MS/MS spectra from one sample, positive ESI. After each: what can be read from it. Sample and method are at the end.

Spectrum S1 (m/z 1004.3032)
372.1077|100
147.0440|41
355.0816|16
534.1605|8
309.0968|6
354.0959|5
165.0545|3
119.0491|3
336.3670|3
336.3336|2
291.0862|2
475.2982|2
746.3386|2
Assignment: Peaks explained: 372.1077 C19H18NO7+, 147.0440 C9H7O2+. C46H54NO24+; most likely C46H53NO24 as [M+H]+. No structure assigned. Class: Indoles and derivatives. Estimated probability 0.91. Elutes at 237 s.

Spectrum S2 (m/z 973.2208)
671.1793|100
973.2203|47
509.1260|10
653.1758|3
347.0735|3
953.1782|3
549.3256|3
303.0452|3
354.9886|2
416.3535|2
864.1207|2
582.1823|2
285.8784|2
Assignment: C42H46NaO25+; most likely C42H46O25 as [M+Na]+. No structure assigned. Class: Flavonoids. Estimated probability 0.99. Elutes at 259 s.
Ranked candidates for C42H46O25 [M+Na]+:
  Quercetin 3-(6''''-caffeylsophorotrioside), O=C(C=Cc1ccc(O)c(O)c1)OCC1OC(OC2C(OC3C(Oc4c(-c5ccc(O)c(O)c5)oc5cc(O)cc(O)c5c4=O)OC(CO)C(O)C3O)OC(CO)C(O)C2O)C(O)C(O)C1O (0.26)
  O=C(C=Cc1ccc(O)c(O)c1)OCC1OC(OC2C(Oc3c(-c4ccc(O)c(O)c4)oc4cc(O)cc(O)c4c3=O)OC(COC3OC(CO)C(O)C(O)C3O)C(O)C2O)C(O)C(O)C1O (in silico) (0.03)
  something else (0.71)

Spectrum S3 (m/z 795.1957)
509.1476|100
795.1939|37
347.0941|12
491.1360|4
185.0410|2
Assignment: Assigned ions: 509.1476 C18H30NaO15+, 347.0941 C12H20NaO10+. C33H40NaO21+; most likely C33H40O21 as [M+Na]+. No structure assigned. Class: Flavonoids. Estimated probability 0.95. Elutes at 251 s.
Ranked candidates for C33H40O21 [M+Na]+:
  Kaempferol 3-sophorotrioside, O=c1c(OC2OC(CO)C(O)C(O)C2OC2OC(CO)C(O)C(O)C2OC2OC(CO)C(O)C(O)C2O)c(-c2ccc(O)cc2)oc2cc(O)cc(O)c12 (0.12)
  something else (0.88)

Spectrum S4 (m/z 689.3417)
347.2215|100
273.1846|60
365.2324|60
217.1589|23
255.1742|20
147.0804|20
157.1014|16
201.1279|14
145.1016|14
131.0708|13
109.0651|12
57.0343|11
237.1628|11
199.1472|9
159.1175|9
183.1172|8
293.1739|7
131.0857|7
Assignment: Composition C33H53O15+; not identified further. Estimated probability 0.93. Elutes at 329 s.

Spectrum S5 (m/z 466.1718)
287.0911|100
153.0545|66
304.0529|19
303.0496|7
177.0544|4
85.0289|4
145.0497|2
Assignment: C22H28NO10+; most likely C22H24O10 as [M+NH4]+. No structure assigned. Class: Isoflavonoids. Estimated probability 0.98. Elutes at 290 s.

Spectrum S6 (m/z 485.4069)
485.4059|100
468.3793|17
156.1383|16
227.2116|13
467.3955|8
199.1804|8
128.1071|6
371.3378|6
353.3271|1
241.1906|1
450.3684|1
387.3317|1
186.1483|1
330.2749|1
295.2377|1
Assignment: Peaks explained: 468.3793 C26H50N3O4+, 227.2116 C13H27N2O+, 156.1383 C9H18NO+. C26H53N4O4+; most likely C26H52N4O4 as [M+H]+. No structure assigned. Estimated probability 0.98. Elutes at 289 s.

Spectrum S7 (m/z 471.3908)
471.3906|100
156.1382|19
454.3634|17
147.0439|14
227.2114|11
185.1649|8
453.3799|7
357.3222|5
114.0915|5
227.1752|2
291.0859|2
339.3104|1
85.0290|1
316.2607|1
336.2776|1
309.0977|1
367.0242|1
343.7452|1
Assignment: C25H51N4O4+; most likely C25H50N4O4 as [M+H]+. No structure assigned. Class: Fatty Acyls. Estimated probability 0.95. Elutes at 275 s.

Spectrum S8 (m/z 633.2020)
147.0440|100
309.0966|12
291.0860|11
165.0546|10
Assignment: Ion formula probably C27H37O17+. Estimated probability 0.89. Elutes at 270 s.

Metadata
Organism: Lathyrus oleraceus
Acquired on: Orbitrap Fusion
Study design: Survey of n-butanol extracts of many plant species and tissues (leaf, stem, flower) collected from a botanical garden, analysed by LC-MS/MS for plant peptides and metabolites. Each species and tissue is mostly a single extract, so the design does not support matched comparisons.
Setting: botanical garden, adult live plants
Data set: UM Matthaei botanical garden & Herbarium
Tags: Plant peptides
